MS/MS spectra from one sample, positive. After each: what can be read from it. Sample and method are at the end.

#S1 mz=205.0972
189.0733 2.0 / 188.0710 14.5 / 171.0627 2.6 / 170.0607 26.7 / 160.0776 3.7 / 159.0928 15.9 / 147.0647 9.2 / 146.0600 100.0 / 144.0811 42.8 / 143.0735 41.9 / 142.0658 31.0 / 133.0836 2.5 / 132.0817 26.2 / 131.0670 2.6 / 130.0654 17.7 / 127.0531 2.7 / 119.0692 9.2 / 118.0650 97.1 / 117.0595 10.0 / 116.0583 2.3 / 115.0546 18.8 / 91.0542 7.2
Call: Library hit: Tryptophan; C11H12N2O2; [M+H]+; NC(Cc1c[nH]c2ccccc12)C(=O)O. Stereochemistry is not determined. Class: Indoles and derivatives. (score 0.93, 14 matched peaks). RT 1.0 min.
Peak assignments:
- 91.0542: C7H7+ (loss of C4H6N2O2)
- 115.0546: C9H7+ (loss of C2H6N2O2)
- 118.0650: C8H8N+ (*c1c[nH]c2ccccc12)
- 130.0654: C9H8N+ indolylmethyl (quinolinium)
- 132.0817: C9H10N+ (*Cc1c[nH]c2ccccc12)
- 142.0658: C10H8N+ (loss of CH5NO2)
- 143.0735: C10H9N+•
- 144.0811: C10H10N+ (loss of CH3NO2)
- 146.0600: C9H8NO+ (loss of C2H5NO)
- 159.0928: C10H11N2+ tryptophan immonium
- 170.0607: C11H8NO+ (loss of H2O + NH3)
- 188.0710: C11H10NO2+ (loss of NH3)

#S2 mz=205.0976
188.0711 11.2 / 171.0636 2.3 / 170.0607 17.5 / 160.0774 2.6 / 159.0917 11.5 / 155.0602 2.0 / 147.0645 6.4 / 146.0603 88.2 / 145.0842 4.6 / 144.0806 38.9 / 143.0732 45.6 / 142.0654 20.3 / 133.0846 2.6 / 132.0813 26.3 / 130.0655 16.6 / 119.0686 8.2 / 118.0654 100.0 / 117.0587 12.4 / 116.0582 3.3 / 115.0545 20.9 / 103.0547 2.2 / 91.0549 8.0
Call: C11H12N2O2, seen as [M+H]+. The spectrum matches Tryptophan, NC(Cc1c[nH]c2ccccc12)C(=O)O (MSI level 2). Regioisomers cannot be ruled out by MS2. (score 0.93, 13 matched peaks). RT 1.0 min.
Peak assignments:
- 91.0549: C7H7+ (loss of C4H6N2O2)
- 115.0545: C9H7+ (loss of C2H6N2O2)
- 118.0654: C8H8N+ (*c1c[nH]c2ccccc12)
- 130.0655: C9H8N+ indolylmethyl (quinolinium)
- 132.0813: C9H10N+ (*Cc1c[nH]c2ccccc12)
- 142.0654: C10H8N+ (loss of CH5NO2)
- 143.0732: C10H9N+•
- 144.0806: C10H10N+ (loss of CH3NO2)
- 146.0603: C9H8NO+ (loss of C2H5NO)
- 159.0917: C10H11N2+ tryptophan immonium
- 170.0607: C11H8NO+ (loss of H2O + NH3)
- 188.0711: C11H10NO2+ (loss of NH3)

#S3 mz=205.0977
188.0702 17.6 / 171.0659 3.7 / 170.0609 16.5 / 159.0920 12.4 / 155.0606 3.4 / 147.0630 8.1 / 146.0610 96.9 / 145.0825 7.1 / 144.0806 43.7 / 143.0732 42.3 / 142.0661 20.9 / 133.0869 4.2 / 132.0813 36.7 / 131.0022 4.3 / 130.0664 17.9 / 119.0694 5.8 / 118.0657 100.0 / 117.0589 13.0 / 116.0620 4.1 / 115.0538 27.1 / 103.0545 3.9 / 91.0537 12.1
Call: Tryptophan, C11H12N2O2, [M+H]+, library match (level 2). SMILES NC(Cc1c[nH]c2ccccc12)C(=O)O. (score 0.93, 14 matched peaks). RT 1.3 min.
Peak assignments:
- 91.0537: C7H7+ (loss of C4H6N2O2)
- 115.0538: C9H7+ (loss of C2H6N2O2)
- 118.0657: C8H8N+ (*c1c[nH]c2ccccc12)
- 132.0813: C9H10N+ (*Cc1c[nH]c2ccccc12)
- 142.0661: C10H8N+ (loss of CH5NO2)
- 143.0732: C10H9N+•
- 144.0806: C10H10N+ (loss of CH3NO2)
- 146.0610: C9H8NO+ (loss of C2H5NO)
- 159.0920: C10H11N2+ tryptophan immonium
- 170.0609: C11H8NO+ (loss of H2O + NH3)
- 188.0702: C11H10NO2+ (loss of NH3)

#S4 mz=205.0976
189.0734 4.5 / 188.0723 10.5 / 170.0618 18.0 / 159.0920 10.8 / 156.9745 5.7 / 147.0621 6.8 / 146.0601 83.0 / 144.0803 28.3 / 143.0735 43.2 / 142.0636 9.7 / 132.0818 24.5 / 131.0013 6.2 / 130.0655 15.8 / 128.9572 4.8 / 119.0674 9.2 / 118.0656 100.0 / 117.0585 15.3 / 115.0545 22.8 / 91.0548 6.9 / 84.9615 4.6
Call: Level 2: Tryptophan | C11H12N2O2 | [M+H]+ | NC(Cc1c[nH]c2ccccc12)C(=O)O A positional isomer or stereoisomer could give the same spectrum. Compound class: Indoles and derivatives. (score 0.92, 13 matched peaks). RT 1.3 min.
Peak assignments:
- 91.0548: C7H7+ (loss of C4H6N2O2)
- 115.0545: C9H7+ (loss of C2H6N2O2)
- 118.0656: C8H8N+ (*c1c[nH]c2ccccc12)
- 130.0655: C9H8N+ indolylmethyl (quinolinium)
- 132.0818: C9H10N+ (*Cc1c[nH]c2ccccc12)
- 143.0735: C10H9N+•
- 144.0803: C10H10N+ (loss of CH3NO2)
- 146.0601: C9H8NO+ (loss of C2H5NO)
- 159.0920: C10H11N2+ tryptophan immonium

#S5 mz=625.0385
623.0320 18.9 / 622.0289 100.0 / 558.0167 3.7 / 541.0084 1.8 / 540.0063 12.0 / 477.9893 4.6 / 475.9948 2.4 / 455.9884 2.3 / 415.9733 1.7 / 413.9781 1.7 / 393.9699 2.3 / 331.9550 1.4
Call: Unknown. RT 1.9 min.

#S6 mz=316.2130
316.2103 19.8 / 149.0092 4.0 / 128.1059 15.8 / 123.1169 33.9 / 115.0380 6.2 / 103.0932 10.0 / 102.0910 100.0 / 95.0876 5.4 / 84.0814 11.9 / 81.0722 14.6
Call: Ion C16H30NO5+, likely [M+H]+ of C16H29NO5; structure open. Class: Fatty Acyls. RT 3.0 min.
Peak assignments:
- 84.0814: C5H10N+
- 102.0910: C5H12NO+
- 123.1169: C9H15+ (loss of C7H15NO5)
- 316.2103: C16H30NO5+ precursor
Chance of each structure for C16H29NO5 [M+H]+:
- COC(=O)CCC(=O)OCCN1C(C)(C)CC(O)CC1(C)C, p=11%
- CC1(C)CC(OC(=O)CCCC(=O)O)CC(C)(C)N1CCO (in silico), p=3%
- COC(=O)CCC(=O)OC1CC(C)(C)N(CCO)C(C)(C)C1 (in silico), p=3%
- not listed, p=83%

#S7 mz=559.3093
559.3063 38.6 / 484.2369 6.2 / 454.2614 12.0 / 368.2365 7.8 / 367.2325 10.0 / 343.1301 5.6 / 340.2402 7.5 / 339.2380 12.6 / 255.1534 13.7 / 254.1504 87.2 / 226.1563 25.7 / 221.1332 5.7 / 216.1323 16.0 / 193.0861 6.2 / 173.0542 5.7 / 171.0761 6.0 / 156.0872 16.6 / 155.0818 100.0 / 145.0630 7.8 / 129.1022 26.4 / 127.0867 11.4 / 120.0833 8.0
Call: Ion C24H43N6O9+, likely [M+H]+ of C24H42N6O9; structure open. RT 3.2 min.
Peak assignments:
- 127.0867: C6H11N2O+
- 129.1022: C6H13N2O+
- 155.0818: C7H11N2O2+
- 171.0761: C7H11N2O3+
- 193.0861: C11H13O3+
- 221.1332: C17H17+
- 254.1504: C12H20N3O3+
- 367.2325: C17H35O8+ (loss of C7H8N6O)
- 559.3063: C24H43N6O9+ precursor
Chance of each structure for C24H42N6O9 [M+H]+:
- CC(C)CC(NC(=O)C(NC(=O)CNC(=O)C1CCCN1)C(C)C)C(=O)NC(CO)C(=O)NC(CO)C(=O)O, p=23%
- CCC(C)C(NC(=O)C(NC(=O)CNC(=O)C1CCCN1)C(C)C)C(=O)NC(CO)C(=O)NC(CO)C(=O)O (in silico), p=4%
- not listed, p=73%

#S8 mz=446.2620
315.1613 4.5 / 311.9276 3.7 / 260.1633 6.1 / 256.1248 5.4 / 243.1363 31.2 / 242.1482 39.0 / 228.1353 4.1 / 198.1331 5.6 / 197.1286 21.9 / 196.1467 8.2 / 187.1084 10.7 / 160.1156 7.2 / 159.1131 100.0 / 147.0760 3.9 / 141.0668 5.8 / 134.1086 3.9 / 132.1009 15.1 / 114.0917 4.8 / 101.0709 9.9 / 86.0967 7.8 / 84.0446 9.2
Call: Ion C19H36N5O7+, likely [M+H]+ of C19H35N5O7; structure open. Class: Carboxylic acids and derivatives. RT 3.4 min.
Peak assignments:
- 84.0446: C4H6NO+
- 86.0967: C5H12N+
- 101.0709: C4H9N2O+
- 114.0917: C6H12NO+
- 141.0668: C6H9N2O2+
- 159.1131: C7H15N2O2+
- 187.1084: C8H15N2O3+
- 197.1286: C10H17N2O2+
- 228.1353: C10H18N3O3+
- 243.1363: C14H17N3O+•
- 256.1248: C6H18N5O6+ (loss of C13H18O)
Chance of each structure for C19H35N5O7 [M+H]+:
- CC(C)CC(NC(=O)C(CCC(N)=O)NC(=O)C(NC(=O)C(N)CO)C(C)C)C(=O)O (in silico), p=11%
- not listed, p=89%

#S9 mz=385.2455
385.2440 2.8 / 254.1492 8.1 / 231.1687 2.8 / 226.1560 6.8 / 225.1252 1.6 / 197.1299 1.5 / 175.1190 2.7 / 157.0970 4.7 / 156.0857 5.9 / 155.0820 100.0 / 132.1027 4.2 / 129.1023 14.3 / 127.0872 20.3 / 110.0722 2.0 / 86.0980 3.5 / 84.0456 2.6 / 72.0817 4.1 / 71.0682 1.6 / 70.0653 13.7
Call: Ion C18H33N4O5+, likely [M+H]+ of C18H32N4O5; structure open. Class: Polypeptides. RT 3.4 min.
Peak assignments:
- 70.0653: C4H8N+
- 72.0817: C4H10N+
- 127.0872: C6H11N2O+
- 129.1023: C6H13N2O+
- 132.1027: C6H14NO2+
- 155.0820: C7H11N2O2+
- 157.0970: C7H13N2O2+
- 226.1560: C11H20N3O2+ (loss of C7H13NO3)
- 254.1492: C12H20N3O3+ (loss of C6H13NO2)
- 385.2440: C18H33N4O5+ precursor
Chance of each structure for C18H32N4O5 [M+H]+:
- CC(C)CC(NC(=O)C(NC(=O)CNC(=O)C1CCCN1)C(C)C)C(=O)O (in silico), p=10%
- CCC(C)C(NC(=O)C(NC(=O)CNC(=O)C1CCCN1)C(C)C)C(=O)O (in silico), p=7%
- not listed, p=83%

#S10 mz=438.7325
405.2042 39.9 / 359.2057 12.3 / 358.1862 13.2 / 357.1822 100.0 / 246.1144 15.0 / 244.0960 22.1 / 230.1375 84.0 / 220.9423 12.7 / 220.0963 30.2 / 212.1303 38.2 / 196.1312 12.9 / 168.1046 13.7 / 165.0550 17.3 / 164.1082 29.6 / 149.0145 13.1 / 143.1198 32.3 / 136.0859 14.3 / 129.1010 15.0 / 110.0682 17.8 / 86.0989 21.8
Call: No confident match or formula. RT 3.5 min.

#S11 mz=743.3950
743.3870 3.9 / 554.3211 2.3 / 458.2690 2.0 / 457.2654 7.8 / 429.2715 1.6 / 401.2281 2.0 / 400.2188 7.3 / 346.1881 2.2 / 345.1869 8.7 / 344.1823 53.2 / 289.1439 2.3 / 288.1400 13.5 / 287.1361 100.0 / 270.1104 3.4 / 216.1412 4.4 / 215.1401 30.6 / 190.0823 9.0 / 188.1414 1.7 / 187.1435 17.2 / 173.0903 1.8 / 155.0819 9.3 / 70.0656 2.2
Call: Ion C32H55N8O12+, likely [M+H]+ of C32H54N8O12; structure open. Class: Carboxylic acids and derivatives. RT 3.7 min.
Peak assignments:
- 155.0819: C7H11N2O2+
- 187.1435: C9H19N2O2+
- 190.0823: C6H12N3O4+
- 215.1401: C10H19N2O3+
- 743.3870: C32H55N8O12+ precursor

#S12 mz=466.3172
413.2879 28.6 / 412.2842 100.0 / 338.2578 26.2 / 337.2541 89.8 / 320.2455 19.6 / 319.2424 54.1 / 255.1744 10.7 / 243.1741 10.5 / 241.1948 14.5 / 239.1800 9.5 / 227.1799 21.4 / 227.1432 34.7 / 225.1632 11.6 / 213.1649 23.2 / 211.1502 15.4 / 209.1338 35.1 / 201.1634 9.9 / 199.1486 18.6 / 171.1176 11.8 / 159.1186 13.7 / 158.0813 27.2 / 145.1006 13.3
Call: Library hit: glycocholic acid; C26H43NO6; [M+H]+; CC(CCC(=O)NCC(=O)O)C1CCC2C3C(O)CC4CC(O)CCC4(C)C3CC(O)C12C. RT 5.3 min.
Peak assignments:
- 145.1006: C11H13+
- 158.0813: C7H12NO3+ (*C(C)CCC(=O)NCC(=O)O)
- 171.1176: C13H15+
- 199.1486: C15H19+
- 201.1634: C15H21+
- 209.1338: C16H17+
- 213.1649: C16H21+
- 225.1632: C17H21+
- 227.1432: C16H19O+
- 227.1799: C17H23+
- 239.1800: C18H23+
- 241.1948: C18H25+
- 319.2424: C24H31+ (loss of C2H13NO6)
- 337.2541: C24H33O+ (loss of C2H11NO5)
- 412.2842: C26H38NO3+ (loss of 3 H2O)

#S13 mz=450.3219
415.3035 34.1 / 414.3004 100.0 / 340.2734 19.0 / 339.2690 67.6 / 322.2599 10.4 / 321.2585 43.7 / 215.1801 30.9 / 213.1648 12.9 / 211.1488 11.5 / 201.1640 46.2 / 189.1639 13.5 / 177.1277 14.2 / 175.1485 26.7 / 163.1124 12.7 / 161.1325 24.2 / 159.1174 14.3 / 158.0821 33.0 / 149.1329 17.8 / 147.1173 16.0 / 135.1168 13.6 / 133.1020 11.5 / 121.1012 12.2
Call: Glycoursodeoxycholic acid, C26H43NO5, [M+H]+, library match (level 2). SMILES CC(CCC(O)=NCC(=O)O)C1CCC2C3C(O)CC4CC(O)CCC4(C)C3CCC12C Could also be glycodeoxycholic acid (CC(CCC(=O)NCC(=O)O)C1CCC2C3CCC4CC(O)CCC4(C)C3CC(O)C12C). RT 5.8 min.
Peak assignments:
- 121.1012: C9H13+
- 133.1020: C10H13+
- 135.1168: C10H15+
- 147.1173: C11H15+
- 149.1329: C11H17+
- 158.0821: C7H12NO3+
- 159.1174: C12H15+
- 161.1325: C12H17+
- 163.1124: C11H15O+
- 175.1485: C13H19+
- 177.1277: C12H17O+
- 189.1639: C14H21+
- 201.1640: C15H21+
- 211.1488: C16H19+
- 213.1648: C16H21+
- 215.1801: C16H23+
- 321.2585: C24H33+ (loss of C2H11NO5)
- 339.2690: C24H35O+ (loss of C2H9NO4)
- 414.3004: C26H40NO3+ (loss of 2 H2O)

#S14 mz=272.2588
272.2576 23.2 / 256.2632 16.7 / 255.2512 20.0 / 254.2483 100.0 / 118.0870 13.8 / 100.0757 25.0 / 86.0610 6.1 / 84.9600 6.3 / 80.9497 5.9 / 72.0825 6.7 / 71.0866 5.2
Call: Ion C16H34NO2+, likely [M+H]+ of C16H33NO2; structure open. RT 5.9 min.
Peak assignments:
- 71.0866: C5H11+
- 86.0610: C4H8NO+ (loss of C12H26O)
- 100.0757: C5H10NO+ (loss of C11H24O)
- 118.0870: C5H12NO2+ (loss of C11H22)
- 254.2483: C16H32NO+ (loss of H2O)
- 272.2576: C16H34NO2+ precursor
Chance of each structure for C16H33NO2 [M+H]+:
- CCCCCCCCCCCCN1CCOC(O)C1 (in silico), p=11%
- not listed, p=89%

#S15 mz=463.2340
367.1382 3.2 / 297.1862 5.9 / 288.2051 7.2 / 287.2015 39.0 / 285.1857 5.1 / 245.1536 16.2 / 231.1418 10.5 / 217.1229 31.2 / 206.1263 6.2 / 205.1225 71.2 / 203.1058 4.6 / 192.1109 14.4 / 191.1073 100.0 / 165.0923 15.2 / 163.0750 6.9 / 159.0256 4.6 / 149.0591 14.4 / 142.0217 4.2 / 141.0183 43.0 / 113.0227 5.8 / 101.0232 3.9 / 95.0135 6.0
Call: The ion is C25H35O8+. RT 5.9 min.
Peak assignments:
- 95.0135: C5H3O2+
- 113.0227: C5H5O3+
- 141.0183: C6H5O4+
- 149.0591: C9H9O2+
- 163.0750: C10H11O2+
- 191.1073: C12H15O2+
- 205.1225: C13H17O2+
- 217.1229: C14H17O2+
- 245.1536: C16H21O2+
- 285.1857: C19H25O2+ (loss of C6H10O6)
- 287.2015: C19H27O2+ (loss of C6H8O6)
- 297.1862: C20H25O2+ (loss of C5H10O6)

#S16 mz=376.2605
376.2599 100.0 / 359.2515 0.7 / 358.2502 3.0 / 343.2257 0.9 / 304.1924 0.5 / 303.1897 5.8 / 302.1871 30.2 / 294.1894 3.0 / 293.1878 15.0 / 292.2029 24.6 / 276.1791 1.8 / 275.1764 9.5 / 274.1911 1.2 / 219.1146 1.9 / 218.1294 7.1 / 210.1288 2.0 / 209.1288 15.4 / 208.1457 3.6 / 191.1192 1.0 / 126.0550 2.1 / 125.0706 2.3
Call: The ion is C21H34N3O3+. Class: Benzene and substituted derivatives. RT 6.1 min.
Peak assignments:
- 125.0706: C6H9N2O+
- 126.0550: C6H8NO2+
- 209.1288: C11H17N2O2+ (loss of C10H17NO)
- 218.1294: C12H16N3O+ (loss of C9H18O2)
- 274.1911: C16H24N3O+ (loss of C5H10O2)
- 275.1764: C16H23N2O2+ (loss of C5H11NO)
- 292.2029: C16H26N3O2+ (loss of C5H8O)
- 293.1878: C16H25N2O3+ (loss of C5H9N)
- 302.1871: C17H24N3O2+ (loss of C4H10O)
- 358.2502: C21H32N3O2+ (loss of H2O)
- 376.2599: C21H34N3O3+ precursor

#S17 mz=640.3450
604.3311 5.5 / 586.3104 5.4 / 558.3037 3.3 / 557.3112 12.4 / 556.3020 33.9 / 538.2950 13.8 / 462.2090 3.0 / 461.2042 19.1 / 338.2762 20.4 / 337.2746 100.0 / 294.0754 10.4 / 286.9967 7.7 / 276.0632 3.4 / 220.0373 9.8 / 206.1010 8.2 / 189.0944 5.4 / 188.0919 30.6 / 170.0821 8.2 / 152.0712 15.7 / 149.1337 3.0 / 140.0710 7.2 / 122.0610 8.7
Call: Ion C29H55NO12P+, likely [M+H]+ of C29H54NO12P; structure open. Class: Glycerophospholipids. RT 6.6 min.
Peak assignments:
- 122.0610: C7H8NO+
- 140.0710: C7H10NO2+
- 152.0712: C8H10NO2+
- 170.0821: C8H12NO3+
- 188.0919: C8H14NO4+
- 220.0373: C7H11NO5P+
- 337.2746: C21H37O3+
- 538.2950: C28H45NO7P+ (loss of CH10O5)
- 557.3112: C25H50O11P+ (loss of C4H5NO)
Chance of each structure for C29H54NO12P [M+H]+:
- CCCCCC=CCC=CCCCCCCCC(=O)OCC(O)COP(=O)(O)OCCNCC1(O)OCC(O)C(O)C1O, p=44%
- CCCCCC=CCC=CCCCCCCCC(=O)OC(CO)COP(=O)(O)OCCNCC1(O)OCC(O)C(O)C1O, p=27%
- Hexosyl LPE 18:2, CCCCCC=CCC=CCCCCCCCC(=O)OC(CO)COP(=O)(O)OCCNC1OC(CO)C(O)C(O)C1O, p=6%
- not listed, p=23%

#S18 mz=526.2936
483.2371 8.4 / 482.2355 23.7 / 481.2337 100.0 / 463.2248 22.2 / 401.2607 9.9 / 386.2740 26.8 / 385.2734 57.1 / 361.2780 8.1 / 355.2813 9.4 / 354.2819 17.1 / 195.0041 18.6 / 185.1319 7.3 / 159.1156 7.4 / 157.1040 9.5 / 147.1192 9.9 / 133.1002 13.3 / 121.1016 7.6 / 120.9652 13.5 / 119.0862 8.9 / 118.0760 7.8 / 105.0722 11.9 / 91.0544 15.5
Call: Level 3: LPE 22:6 | C27H44NO7P | [M+H]+. RT 6.8 min.
Peak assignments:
- 91.0544: C7H7+
- 119.0862: C9H11+
- 121.1016: C9H13+
- 185.1319: C14H17+
- 385.2734: C25H37O3+ (loss of C2H8NO4P)
- 463.2248: C25H36O6P+ (loss of C2H9NO)
- 481.2337: C25H38O7P+ (loss of C2H7N)

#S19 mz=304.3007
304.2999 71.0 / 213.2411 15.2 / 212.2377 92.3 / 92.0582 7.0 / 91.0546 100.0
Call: Benzododecinium, CCCCCCCCCCCC[N+](C)(C)Cc1ccccc1 or a close isomer (C21H38N, [M]+). Class: Benzene and substituted derivatives. RT 6.8 min.
Peak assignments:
- 91.0546: C7H7+
- 212.2377: C14H30N+ (loss of C7H8)
- 304.2999: C21H38N+ precursor
Chance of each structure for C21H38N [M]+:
- Benzododecinium, CCCCCCCCCCCC[N+](C)(C)Cc1ccccc1, p=96%
- not listed, p=4%

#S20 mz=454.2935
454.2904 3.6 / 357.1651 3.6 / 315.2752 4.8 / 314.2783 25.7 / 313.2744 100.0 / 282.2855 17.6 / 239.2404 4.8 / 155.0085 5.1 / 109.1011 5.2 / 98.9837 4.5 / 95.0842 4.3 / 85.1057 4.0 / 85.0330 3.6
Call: Level 3: LPE 16:0 | C21H44NO7P | [M+H]+. Branching and the place of the chain on the backbone are not determined. RT 7.0 min.
Peak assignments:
- 98.9837: H4O4P+
- 109.1011: C8H13+
- 313.2744: C19H37O3+ (loss of C2H8NO4P)
- 454.2904: C21H45NO7P+ precursor

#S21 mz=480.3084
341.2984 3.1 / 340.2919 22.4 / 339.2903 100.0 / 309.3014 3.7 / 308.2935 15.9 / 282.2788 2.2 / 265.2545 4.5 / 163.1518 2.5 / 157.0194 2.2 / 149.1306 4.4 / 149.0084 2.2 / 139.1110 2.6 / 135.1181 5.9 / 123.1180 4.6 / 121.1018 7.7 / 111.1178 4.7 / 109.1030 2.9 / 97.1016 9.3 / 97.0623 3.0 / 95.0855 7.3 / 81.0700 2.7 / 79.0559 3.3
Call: Fragments are those of a lysophosphatidylethanolamine. Mass fits LPE 18:1, C23H46NO7P, as [M+H]+. Double-bond position and branching are not determined. RT 7.0 min.
Peak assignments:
- 95.0855: C7H11+
- 97.1016: C7H13+
- 111.1178: C8H15+
- 121.1018: C9H13+
- 339.2903: C21H39O3+ (loss of C2H8NO4P)

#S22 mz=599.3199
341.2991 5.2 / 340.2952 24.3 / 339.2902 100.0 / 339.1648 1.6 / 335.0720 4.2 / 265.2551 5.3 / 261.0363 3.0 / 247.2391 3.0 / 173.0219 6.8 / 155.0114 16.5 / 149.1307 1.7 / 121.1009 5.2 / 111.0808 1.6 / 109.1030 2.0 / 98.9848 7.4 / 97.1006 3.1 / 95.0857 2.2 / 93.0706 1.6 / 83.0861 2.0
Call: Ion C27H52O12P+, likely [M+H]+ of C27H51O12P; structure open. RT 7.0 min.
Peak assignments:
- 98.9848: H4O4P+
- 121.1009: C9H13+
- 155.0114: C3H8O5P+
- 173.0219: C3H10O6P+
- 339.2902: C21H39O3+

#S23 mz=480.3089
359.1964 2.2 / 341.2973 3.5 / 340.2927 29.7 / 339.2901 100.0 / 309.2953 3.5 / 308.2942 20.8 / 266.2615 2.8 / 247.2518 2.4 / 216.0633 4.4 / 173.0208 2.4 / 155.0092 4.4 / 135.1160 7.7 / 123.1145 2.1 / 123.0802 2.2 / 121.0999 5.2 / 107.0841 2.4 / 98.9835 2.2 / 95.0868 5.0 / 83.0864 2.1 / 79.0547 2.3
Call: Level 3: LPE 18:1 | C23H46NO7P | [M+H]+. RT 7.1 min.
Peak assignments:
- 216.0633: C5H15NO6P+
- 308.2942: C20H38NO+ (loss of C3H9O6P)
- 339.2901: C21H39O3+ (loss of C2H8NO4P)

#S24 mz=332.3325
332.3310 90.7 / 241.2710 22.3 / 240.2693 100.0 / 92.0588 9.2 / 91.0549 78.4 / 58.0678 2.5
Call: Benzyl-dimethyl-tetradecylammonium, CCCCCCCCCCCCCC[N+](C)(C)Cc1ccccc1 or a close isomer (C23H42N, [M]+). Class: Benzene and substituted derivatives. RT 7.5 min.
Peak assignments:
- 91.0549: C7H7+
- 240.2693: C16H34N+ (loss of C7H8)
- 332.3310: C23H42N+ precursor
Chance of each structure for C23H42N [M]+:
- Benzyl-dimethyl-tetradecylammonium, CCCCCCCCCCCCCC[N+](C)(C)Cc1ccccc1, p=96%
- not listed, p=4%

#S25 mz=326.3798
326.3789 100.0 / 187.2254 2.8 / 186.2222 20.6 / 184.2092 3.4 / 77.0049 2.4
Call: The ion is C22H48N+. Class: Organonitrogen compounds. RT 7.8 min.
Peak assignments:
- 186.2222: C12H28N+ (loss of C10H20)
- 326.3789: C22H48N+ precursor

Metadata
Source: Homo sapiens
Acquired on: maXis
Sample metadata: material: blood plasma; clinical group: HIV-, Current MDD
Project: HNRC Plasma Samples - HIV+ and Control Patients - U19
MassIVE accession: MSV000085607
